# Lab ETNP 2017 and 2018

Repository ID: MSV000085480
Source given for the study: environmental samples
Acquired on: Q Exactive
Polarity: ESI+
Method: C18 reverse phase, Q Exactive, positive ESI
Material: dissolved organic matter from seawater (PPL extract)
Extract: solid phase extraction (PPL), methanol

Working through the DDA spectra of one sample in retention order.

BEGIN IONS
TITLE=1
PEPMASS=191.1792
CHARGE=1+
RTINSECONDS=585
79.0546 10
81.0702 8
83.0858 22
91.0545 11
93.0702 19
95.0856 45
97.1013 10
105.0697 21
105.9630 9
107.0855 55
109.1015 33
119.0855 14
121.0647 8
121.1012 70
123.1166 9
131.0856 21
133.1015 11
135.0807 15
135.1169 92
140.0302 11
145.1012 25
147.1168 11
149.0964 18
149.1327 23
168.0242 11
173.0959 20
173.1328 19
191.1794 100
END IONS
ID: Ion formula C14H23+; adduct and structure open. Confidence 1.00.
Peaks:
  79.0546 = C6H7+ loss of C8H16
  81.0702 = C6H9+ loss of C8H14
  83.0858 = C6H11+ loss of C8H12
  91.0545 = C7H7+ loss of C7H16
  93.0702 = C7H9+ loss of C7H14
  95.0856 = C7H11+ loss of C7H12
  97.1013 = C7H13+ loss of C7H10
  105.0697 = C8H9+ loss of C6H14
  107.0855 = C8H11+ loss of C6H12
  109.1015 = C8H13+ loss of C6H10
  119.0855 = C9H11+ loss of C5H12
  121.1012 = C9H13+ loss of C5H10
  123.1166 = C9H15+ loss of C5H8
  133.1015 = C10H13+ loss of C4H10
  135.1169 = C10H15+ loss of C4H8
  147.1168 = C11H15+ loss of C3H8
  149.1327 = C11H17+ loss of C3H6
  191.1794 = C14H23+ precursor

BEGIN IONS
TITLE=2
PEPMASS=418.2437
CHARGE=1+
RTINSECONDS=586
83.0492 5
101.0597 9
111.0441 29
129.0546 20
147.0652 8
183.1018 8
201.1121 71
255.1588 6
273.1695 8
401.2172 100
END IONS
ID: Ion formula C20H36NO8+; adduct and structure open. Class: Carboxylic acids and derivatives. Confidence 1.00.
Peaks:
  83.0492 = C5H7O+
  101.0597 = C5H9O2+
  111.0441 = C6H7O2+
  129.0546 = C6H9O3+
  147.0652 = C6H11O4+
  183.1018 = C10H15O3+
  201.1121 = C10H17O4+
  255.1588 = C14H23O4+ loss of C6H13NO4
  273.1695 = C14H25O5+ loss of C6H11NO3
  401.2172 = C20H33O8+ loss of NH3

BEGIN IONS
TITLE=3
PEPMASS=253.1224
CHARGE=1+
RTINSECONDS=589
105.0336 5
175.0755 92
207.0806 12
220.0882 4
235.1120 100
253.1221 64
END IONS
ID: Ion C17H17O2+, likely [M+H]+ of C17H16O2; structure open. Confidence 0.99.
Peaks:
  105.0336 = C7H5O+ loss of C10H12O
  175.0755 = C11H11O2+ loss of C6H6
  207.0806 = C15H11O+ loss of C2H6O
  235.1120 = C17H15O+ loss of H2O
  253.1221 = C17H17O2+ precursor

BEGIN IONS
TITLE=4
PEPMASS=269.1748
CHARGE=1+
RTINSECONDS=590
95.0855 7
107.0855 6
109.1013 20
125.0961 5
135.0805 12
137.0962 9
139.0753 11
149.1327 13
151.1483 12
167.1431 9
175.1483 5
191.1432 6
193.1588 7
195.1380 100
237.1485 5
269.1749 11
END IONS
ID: Ion C15H25O4+, likely [M+H]+ of C15H24O4; structure open. Confidence 0.91.
Peaks:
  95.0855 = C7H11+ loss of C8H14O4
  107.0855 = C8H11+ loss of C7H14O4
  109.1013 = C8H13+ loss of C7H12O4
  125.0961 = C8H13O+ loss of C7H12O3
  135.0805 = C9H11O+ loss of C6H14O3
  137.0962 = C9H13O+ loss of C6H12O3
  139.0753 = C8H11O2+ loss of C7H14O2
  149.1327 = C11H17+ loss of C4H8O4
  151.1483 = C11H19+ loss of C4H6O4
  167.1431 = C11H19O+ loss of C4H6O3
  175.1483 = C13H19+ loss of C2H6O4
  191.1432 = C13H19O+ loss of C2H6O3
  193.1588 = C13H21O+ loss of C2H4O3
  195.1380 = C12H19O2+ loss of C3H6O2
  237.1485 = C14H21O3+ loss of CH4O
  269.1749 = C15H25O4+ precursor

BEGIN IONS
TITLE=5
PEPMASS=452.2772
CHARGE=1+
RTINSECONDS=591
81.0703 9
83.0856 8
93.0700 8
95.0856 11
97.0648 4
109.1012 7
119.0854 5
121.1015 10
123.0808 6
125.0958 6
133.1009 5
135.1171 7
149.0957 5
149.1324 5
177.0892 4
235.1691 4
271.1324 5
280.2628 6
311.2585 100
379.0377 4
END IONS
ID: Lipid: LPE 16:1 (C21H42NO7P, [M+H]+).
Peaks:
  81.0703 = C6H9+
  83.0856 = C6H11+
  93.0700 = C7H9+
  95.0856 = C7H11+
  97.0648 = C6H9O+
  109.1012 = C8H13+
  119.0854 = C9H11+
  121.1015 = C9H13+
  123.0808 = C8H11O+
  125.0958 = C8H13O+
  133.1009 = C10H13+
  135.1171 = C10H15+
  149.0957 = C10H13O+
  149.1324 = C11H17+
  235.1691 = C15H23O2+
  280.2628 = C18H34NO+ loss of C3H9O6P
  311.2585 = C19H35O3+ loss of C2H8NO4P

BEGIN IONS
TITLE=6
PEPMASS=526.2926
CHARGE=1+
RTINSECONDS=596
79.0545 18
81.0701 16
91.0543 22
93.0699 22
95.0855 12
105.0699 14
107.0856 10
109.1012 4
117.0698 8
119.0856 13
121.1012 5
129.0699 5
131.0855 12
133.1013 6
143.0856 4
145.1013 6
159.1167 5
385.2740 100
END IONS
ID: Lipid: LPE 22:6 (C27H44NO7P, [M+H]+). The chain is known only by its carbons and double bonds.
Peaks:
  79.0545 = C6H7+
  81.0701 = C6H9+
  91.0543 = C7H7+
  93.0699 = C7H9+
  95.0855 = C7H11+
  105.0699 = C8H9+
  107.0856 = C8H11+
  109.1012 = C8H13+
  117.0698 = C9H9+
  119.0856 = C9H11+
  121.1012 = C9H13+
  129.0699 = C10H9+
  131.0855 = C10H11+
  133.1013 = C10H13+
  143.0856 = C11H11+
  159.1167 = C12H15+
  385.2740 = C25H37O3+ loss of C2H8NO4P

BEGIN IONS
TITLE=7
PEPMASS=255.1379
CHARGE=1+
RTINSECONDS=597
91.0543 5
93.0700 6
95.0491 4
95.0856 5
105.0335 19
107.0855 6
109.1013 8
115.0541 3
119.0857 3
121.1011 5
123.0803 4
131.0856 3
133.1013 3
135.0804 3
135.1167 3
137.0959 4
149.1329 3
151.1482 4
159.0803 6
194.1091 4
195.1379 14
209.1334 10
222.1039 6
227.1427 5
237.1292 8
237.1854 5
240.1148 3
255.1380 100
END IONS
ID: Ion formula C17H19O2+; adduct and structure open. Confidence 1.00.
Peaks:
  91.0543 = C7H7+ loss of C10H12O2
  93.0700 = C7H9+ loss of C10H10O2
  95.0491 = C6H7O+ loss of C11H12O
  95.0856 = C7H11+ loss of C10H8O2
  105.0335 = C7H5O+ loss of C10H14O
  107.0855 = C8H11+ loss of C9H8O2
  109.1013 = C8H13+ loss of C9H6O2
  115.0541 = C9H7+ loss of C8H12O2
  119.0857 = C9H11+ loss of C8H8O2
  121.1011 = C9H13+ loss of C8H6O2
  123.0803 = C8H11O+ loss of C9H8O
  131.0856 = C10H11+ loss of C7H8O2
  133.1013 = C10H13+ loss of C7H6O2
  135.0804 = C9H11O+ loss of C8H8O
  135.1167 = C10H15+ loss of C7H4O2
  137.0959 = C9H13O+ loss of C8H6O
  159.0803 = C11H11O+ loss of C6H8O
  194.1091 = C15H14+•
  209.1334 = C16H17+ loss of CH2O2
  222.1039 = C16H14O+•
  227.1427 = C16H19O+ loss of CO
  240.1148 = C16H16O2+•
  255.1380 = C17H19O2+ precursor

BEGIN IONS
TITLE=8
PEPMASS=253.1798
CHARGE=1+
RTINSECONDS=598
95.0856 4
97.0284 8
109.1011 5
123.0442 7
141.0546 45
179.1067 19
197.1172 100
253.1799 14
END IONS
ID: Ion formula C15H25O3+; adduct and structure open. Possibly formed in the source. Confidence 1.00.
Peaks:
  95.0856 = C7H11+ loss of C8H14O3
  97.0284 = C5H5O2+ loss of C10H20O
  109.1011 = C8H13+ loss of C7H12O3
  123.0442 = C7H7O2+ loss of C8H18O
  141.0546 = C7H9O3+ loss of C8H16
  179.1067 = C11H15O2+ loss of C4H10O
  197.1172 = C11H17O3+ loss of C4H8
  253.1799 = C15H25O3+ precursor

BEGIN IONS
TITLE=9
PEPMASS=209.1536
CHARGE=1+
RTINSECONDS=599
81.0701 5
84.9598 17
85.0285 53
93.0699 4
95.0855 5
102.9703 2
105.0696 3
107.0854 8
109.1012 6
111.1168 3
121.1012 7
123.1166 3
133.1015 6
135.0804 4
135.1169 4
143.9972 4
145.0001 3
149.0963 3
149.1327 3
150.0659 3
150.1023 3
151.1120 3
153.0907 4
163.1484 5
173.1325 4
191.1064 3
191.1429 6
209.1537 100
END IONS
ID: Ion formula C13H21O2+; adduct and structure open. Confidence 1.00.
Peaks:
  81.0701 = C6H9+ loss of C7H12O2
  85.0285 = C4H5O2+ loss of C9H16
  93.0699 = C7H9+ loss of C6H12O2
  95.0855 = C7H11+ loss of C6H10O2
  105.0696 = C8H9+ loss of C5H12O2
  107.0854 = C8H11+ loss of C5H10O2
  109.1012 = C8H13+ loss of C5H8O2
  111.1168 = C8H15+ loss of C5H6O2
  121.1012 = C9H13+ loss of C4H8O2
  123.1166 = C9H15+ loss of C4H6O2
  133.1015 = C10H13+ loss of C3H8O2
  135.0804 = C9H11O+ loss of C4H10O
  135.1169 = C10H15+ loss of C3H6O2
  149.0963 = C10H13O+ loss of C3H8O
  149.1327 = C11H17+ loss of C2H4O2
  151.1120 = C10H15O+ loss of C3H6O
  153.0907 = C9H13O2+ loss of C4H8
  163.1484 = C12H19+ loss of CH2O2
  173.1325 = C13H17+ loss of 2 H2O
  191.1429 = C13H19O+ loss of H2O
  209.1537 = C13H21O2+ precursor

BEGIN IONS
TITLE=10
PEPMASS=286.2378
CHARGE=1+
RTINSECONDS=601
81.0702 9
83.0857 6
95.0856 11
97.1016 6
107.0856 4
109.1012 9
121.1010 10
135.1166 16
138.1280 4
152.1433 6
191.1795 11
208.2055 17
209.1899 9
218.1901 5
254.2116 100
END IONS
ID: Ion formula C16H32NO3+; adduct and structure open. Confidence 1.00.
Peaks:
  81.0702 = C6H9+
  83.0857 = C6H11+
  95.0856 = C7H11+ loss of C9H21NO3
  97.1016 = C7H13+ loss of C9H19NO3
  107.0856 = C8H11+ loss of C8H21NO3
  109.1012 = C8H13+ loss of C8H19NO3
  121.1010 = C9H13+ loss of C7H19NO3
  135.1166 = C10H15+ loss of C6H17NO3
  138.1280 = C9H16N+ loss of C7H16O3
  152.1433 = C10H18N+ loss of C6H14O3
  191.1795 = C14H23+ loss of C2H9NO3
  208.2055 = C14H26N+ loss of C2H6O3
  209.1899 = C14H25O+ loss of C2H7NO2
  218.1901 = C15H24N+ loss of CH8O3
  254.2116 = C15H28NO2+ loss of CH4O

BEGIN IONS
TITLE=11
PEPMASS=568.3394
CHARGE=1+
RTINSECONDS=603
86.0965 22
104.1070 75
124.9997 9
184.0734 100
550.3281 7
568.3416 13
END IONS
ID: [M+H]+ of LPC 22:6, C30H50NO7P (rule-based lipid annotation).
Peaks:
  86.0965 = C5H12N+
  104.1070 = C5H14NO+
  124.9997 = C2H6O4P+
  184.0734 = C5H15NO4P+
  550.3281 = C30H49NO6P+ loss of H2O
  568.3416 = C30H51NO7P+ precursor

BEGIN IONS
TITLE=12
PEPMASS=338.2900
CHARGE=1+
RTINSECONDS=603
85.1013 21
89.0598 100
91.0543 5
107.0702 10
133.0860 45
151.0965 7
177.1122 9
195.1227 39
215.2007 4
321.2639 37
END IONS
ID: Ion C17H40NO5+, likely [M+NH4]+ of C17H36O5; structure open. Class: Organooxygen compounds. Confidence 1.00.
Candidates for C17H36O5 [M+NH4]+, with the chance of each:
  2-[2-[2-(2-nonoxyethoxy)ethoxy]ethoxy]ethanol, CCCCCCCCCOCCOCCOCCOCCO: 34%
  2-[2-[2-[2-(7-methyloctoxy)ethoxy]ethoxy]ethoxy]ethanol, CC(C)CCCCCCOCCOCCOCCOCCO: 6%
  none of these: 60%
Peaks:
  85.1013 = C6H13+
  91.0543 = C7H7+
  107.0702 = C4H11O3+
  151.0965 = C6H15O4+ loss of C11H25NO
  195.1227 = C8H19O5+ loss of C9H21N
  321.2639 = C17H37O5+ loss of NH3

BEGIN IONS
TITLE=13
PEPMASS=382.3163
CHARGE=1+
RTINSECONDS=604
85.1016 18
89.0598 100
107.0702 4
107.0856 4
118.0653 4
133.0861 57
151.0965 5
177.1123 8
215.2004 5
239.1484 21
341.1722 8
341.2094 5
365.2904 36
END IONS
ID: Ion C19H44NO6+, likely [M+NH4]+ of C19H40O6; structure open. Class: Organooxygen compounds. Confidence 0.99.
Candidates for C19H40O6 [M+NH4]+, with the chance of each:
  3,6,9,12,15-Pentaoxatetracosan-1-ol, CCCCCCCCCOCCOCCOCCOCCOCCO: 30%
  CC(C)CCCCCCOCCOCCOCCOCCOCCO: 5%
  CCCCCC(C)CCOCCOCCOCCOCCOCCO: 3%
  none of these: 62%
Peaks:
  85.1016 = C6H13+
  89.0598 = C4H9O2+
  107.0702 = C4H11O3+
  107.0856 = C8H11+
  133.0861 = C6H13O3+
  151.0965 = C6H15O4+
  177.1123 = C8H17O4+
  239.1484 = C10H23O6+ loss of C9H21N
  365.2904 = C19H41O6+ loss of NH3

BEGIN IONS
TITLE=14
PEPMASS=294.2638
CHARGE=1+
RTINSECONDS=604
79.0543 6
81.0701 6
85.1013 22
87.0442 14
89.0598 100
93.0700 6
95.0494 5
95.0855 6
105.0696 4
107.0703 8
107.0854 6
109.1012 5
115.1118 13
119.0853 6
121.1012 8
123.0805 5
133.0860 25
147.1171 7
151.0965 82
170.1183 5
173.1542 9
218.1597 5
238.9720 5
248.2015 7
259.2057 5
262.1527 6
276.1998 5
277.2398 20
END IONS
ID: Ion C15H36NO4+, likely [M+NH4]+ of C15H32O4; structure open. Class: Organooxygen compounds. Confidence 0.95.
Candidates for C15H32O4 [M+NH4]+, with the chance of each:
  2-[2-(2-nonoxyethoxy)ethoxy]ethanol, CCCCCCCCCOCCOCCOCCO: 45%
  2-[2-[2-(7-methyloctoxy)ethoxy]ethoxy]ethanol, CC(C)CCCCCCOCCOCCOCCO: 4%
  none of these: 51%
Peaks:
  79.0543 = C6H7+
  81.0701 = C6H9+
  85.1013 = C6H13+
  87.0442 = C4H7O2+
  93.0700 = C7H9+
  95.0494 = C6H7O+ loss of C9H29NO3
  95.0855 = C7H11+ loss of C8H25NO4
  105.0696 = C8H9+ loss of C7H27NO4
  107.0703 = C4H11O3+ loss of C11H25NO
  107.0854 = C8H11+ loss of C7H25NO4
  109.1012 = C8H13+ loss of C7H23NO4
  115.1118 = C7H15O+ loss of C8H21NO3
  119.0853 = C9H11+ loss of C6H25NO4
  121.1012 = C9H13+ loss of C6H23NO4
  123.0805 = C8H11O+ loss of C7H25NO3
  147.1171 = C11H15+ loss of C4H21NO4
  151.0965 = C6H15O4+ loss of C9H21N

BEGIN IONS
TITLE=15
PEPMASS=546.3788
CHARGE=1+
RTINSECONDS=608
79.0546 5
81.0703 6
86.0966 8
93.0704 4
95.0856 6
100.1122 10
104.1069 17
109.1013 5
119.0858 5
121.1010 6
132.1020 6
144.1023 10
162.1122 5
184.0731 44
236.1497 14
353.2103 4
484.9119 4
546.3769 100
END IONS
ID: LDGTS 22:6, C32H51NO6, [M+H]+; lyso-DGTS or lyso-DGTA betaine lipid by its class-specific fragments. Double-bond position and branching are not determined.
Peaks:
  79.0546 = C6H7+
  81.0703 = C6H9+
  93.0704 = C7H9+
  95.0856 = C7H11+
  100.1122 = C6H14N+
  109.1013 = C8H13+
  119.0858 = C9H11+
  121.1010 = C9H13+
  132.1020 = C6H14NO2+
  144.1023 = C7H14NO2+
  162.1122 = C7H16NO3+
  236.1497 = C10H22NO5+
  546.3769 = C32H52NO6+ precursor

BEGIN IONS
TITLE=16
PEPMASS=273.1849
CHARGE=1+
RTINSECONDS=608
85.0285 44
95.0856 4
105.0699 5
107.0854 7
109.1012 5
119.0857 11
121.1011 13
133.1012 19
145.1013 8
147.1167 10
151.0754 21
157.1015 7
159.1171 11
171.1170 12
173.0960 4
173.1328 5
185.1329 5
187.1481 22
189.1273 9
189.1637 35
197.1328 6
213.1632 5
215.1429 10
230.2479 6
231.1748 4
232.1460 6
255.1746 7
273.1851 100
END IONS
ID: Ion formula C18H25O2+; adduct and structure open. Confidence 0.99.
Peaks:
  85.0285 = C4H5O2+ loss of C14H20
  95.0856 = C7H11+ loss of C11H14O2
  105.0699 = C8H9+ loss of C10H16O2
  107.0854 = C8H11+ loss of C10H14O2
  109.1012 = C8H13+ loss of C10H12O2
  119.0857 = C9H11+ loss of C9H14O2
  121.1011 = C9H13+ loss of C9H12O2
  133.1012 = C10H13+ loss of C8H12O2
  147.1167 = C11H15+ loss of C7H10O2
  151.0754 = C9H11O2+ loss of C9H14
  157.1015 = C12H13+ loss of C6H12O2
  159.1171 = C12H15+ loss of C6H10O2
  171.1170 = C13H15+ loss of C5H10O2
  173.0960 = C12H13O+ loss of C6H12O
  173.1328 = C13H17+ loss of C5H8O2
  185.1329 = C14H17+ loss of C4H8O2
  187.1481 = C14H19+ loss of C4H6O2
  189.1273 = C13H17O+ loss of C5H8O
  189.1637 = C14H21+ loss of C4H4O2
  197.1328 = C15H17+ loss of C3H8O2
  213.1632 = C16H21+ loss of C2H4O2
  215.1429 = C15H19O+ loss of C3H6O
  231.1748 = C16H23O+ loss of C2H2O
  232.1460 = C15H20O2+•
  255.1746 = C18H23O+ loss of H2O
  273.1851 = C18H25O2+ precursor

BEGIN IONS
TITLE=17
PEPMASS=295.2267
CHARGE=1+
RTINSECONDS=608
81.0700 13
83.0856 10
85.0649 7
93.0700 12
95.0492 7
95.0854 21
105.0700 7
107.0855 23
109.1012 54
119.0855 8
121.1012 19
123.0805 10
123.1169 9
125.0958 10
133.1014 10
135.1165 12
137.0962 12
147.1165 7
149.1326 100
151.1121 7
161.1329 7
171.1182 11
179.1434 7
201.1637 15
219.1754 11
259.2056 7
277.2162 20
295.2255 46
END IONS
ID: Ion formula C18H31O3+; adduct and structure open. Confidence 1.00.
Peaks:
  81.0700 = C6H9+
  83.0856 = C6H11+
  85.0649 = C5H9O+
  93.0700 = C7H9+
  95.0492 = C6H7O+
  95.0854 = C7H11+
  105.0700 = C8H9+ loss of C10H22O3
  107.0855 = C8H11+ loss of C10H20O3
  109.1012 = C8H13+ loss of C10H18O3
  119.0855 = C9H11+ loss of C9H20O3
  121.1012 = C9H13+ loss of C9H18O3
  123.0805 = C8H11O+ loss of C10H20O2
  123.1169 = C9H15+ loss of C9H16O3
  125.0958 = C8H13O+ loss of C10H18O2
  133.1014 = C10H13+ loss of C8H18O3
  135.1165 = C10H15+ loss of C8H16O3
  137.0962 = C9H13O+ loss of C9H18O2
  147.1165 = C11H15+ loss of C7H16O3
  149.1326 = C11H17+ loss of C7H14O3
  151.1121 = C10H15O+ loss of C8H16O2
  161.1329 = C12H17+ loss of C6H14O3
  179.1434 = C12H19O+ loss of C6H12O2
  201.1637 = C15H21+ loss of C3H10O3
  219.1754 = C15H23O+ loss of C3H8O2
  259.2056 = C18H27O+ loss of 2 H2O
  277.2162 = C18H29O2+ loss of H2O
  295.2255 = C18H31O3+ precursor

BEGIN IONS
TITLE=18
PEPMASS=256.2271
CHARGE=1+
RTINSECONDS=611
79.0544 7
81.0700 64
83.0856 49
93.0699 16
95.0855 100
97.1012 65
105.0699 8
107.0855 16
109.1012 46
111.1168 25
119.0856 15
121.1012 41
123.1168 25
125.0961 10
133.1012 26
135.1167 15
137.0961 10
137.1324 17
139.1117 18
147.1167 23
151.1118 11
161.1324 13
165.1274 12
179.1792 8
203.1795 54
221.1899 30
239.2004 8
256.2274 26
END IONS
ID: Ion formula C15H30NO2+; adduct and structure open. Confidence 0.99.
Peaks:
  79.0544 = C6H7+ loss of C9H23NO2
  81.0700 = C6H9+ loss of C9H21NO2
  83.0856 = C6H11+ loss of C9H19NO2
  93.0699 = C7H9+ loss of C8H21NO2
  95.0855 = C7H11+ loss of C8H19NO2
  97.1012 = C7H13+ loss of C8H17NO2
  105.0699 = C8H9+ loss of C7H21NO2
  107.0855 = C8H11+ loss of C7H19NO2
  109.1012 = C8H13+ loss of C7H17NO2
  111.1168 = C8H15+ loss of C7H15NO2
  119.0856 = C9H11+ loss of C6H19NO2
  121.1012 = C9H13+ loss of C6H17NO2
  123.1168 = C9H15+ loss of C6H15NO2
  125.0961 = C8H13O+ loss of C7H17NO
  133.1012 = C10H13+ loss of C5H17NO2
  135.1167 = C10H15+ loss of C5H15NO2
  137.0961 = C9H13O+ loss of C6H17NO
  137.1324 = C10H17+ loss of C5H13NO2
  139.1117 = C9H15O+ loss of C6H15NO
  161.1324 = C12H17+ loss of C3H13NO2
  179.1792 = C13H23+ loss of C2H7NO2
  203.1795 = C15H23+ loss of 2 H2O + NH3
  221.1899 = C15H25O+ loss of H2O + NH3
  239.2004 = C15H27O2+ loss of NH3
  256.2274 = C15H30NO2+ precursor

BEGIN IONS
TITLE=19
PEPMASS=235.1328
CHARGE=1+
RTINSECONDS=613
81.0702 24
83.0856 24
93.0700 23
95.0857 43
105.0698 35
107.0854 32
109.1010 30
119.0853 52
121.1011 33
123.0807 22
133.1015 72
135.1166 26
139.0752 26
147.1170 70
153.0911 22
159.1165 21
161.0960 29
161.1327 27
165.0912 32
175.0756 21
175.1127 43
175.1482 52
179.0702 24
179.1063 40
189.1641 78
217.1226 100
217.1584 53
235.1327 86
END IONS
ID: Ion formula C14H19O3+; adduct and structure open. Confidence 1.00.
Peaks:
  81.0702 = C6H9+ loss of C8H10O3
  83.0856 = C6H11+ loss of C8H8O3
  93.0700 = C7H9+ loss of C7H10O3
  95.0857 = C7H11+ loss of C7H8O3
  105.0698 = C8H9+ loss of C6H10O3
  107.0854 = C8H11+ loss of C6H8O3
  109.1010 = C8H13+ loss of C6H6O3
  119.0853 = C9H11+ loss of C5H8O3
  121.1011 = C9H13+ loss of C5H6O3
  123.0807 = C8H11O+ loss of C6H8O2
  133.1015 = C10H13+ loss of C4H6O3
  135.1166 = C10H15+ loss of C4H4O3
  139.0752 = C8H11O2+ loss of C6H8O
  147.1170 = C11H15+ loss of C3H4O3
  153.0911 = C9H13O2+ loss of C5H6O
  159.1165 = C12H15+ loss of C2H4O3
  161.0960 = C11H13O+ loss of C3H6O2
  161.1327 = C12H17+ loss of C2H2O3
  165.0912 = C10H13O2+ loss of C4H6O
  175.0756 = C11H11O2+ loss of C3H8O
  175.1127 = C12H15O+ loss of C2H4O2
  179.0702 = C10H11O3+ loss of C4H8
  179.1063 = C11H15O2+ loss of C3H4O
  217.1226 = C14H17O2+ loss of H2O
  235.1327 = C14H19O3+ precursor

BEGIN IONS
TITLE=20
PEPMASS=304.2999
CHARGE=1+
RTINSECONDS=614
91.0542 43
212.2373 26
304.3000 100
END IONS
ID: [M]+ of C21H38N: Benzododecinium, CCCCCCCCCCCC[N+](C)(C)Cc1ccccc1, or an isomer much like it. Class: Benzene and substituted derivatives. Confidence 0.97.
Candidates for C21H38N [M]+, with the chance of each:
  Benzododecinium, CCCCCCCCCCCC[N+](C)(C)Cc1ccccc1: 97%
  none of these: 3%
Peaks:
  91.0542 = C7H7+
  212.2373 = C14H30N+ loss of C7H8
  304.3000 = C21H38N+ precursor
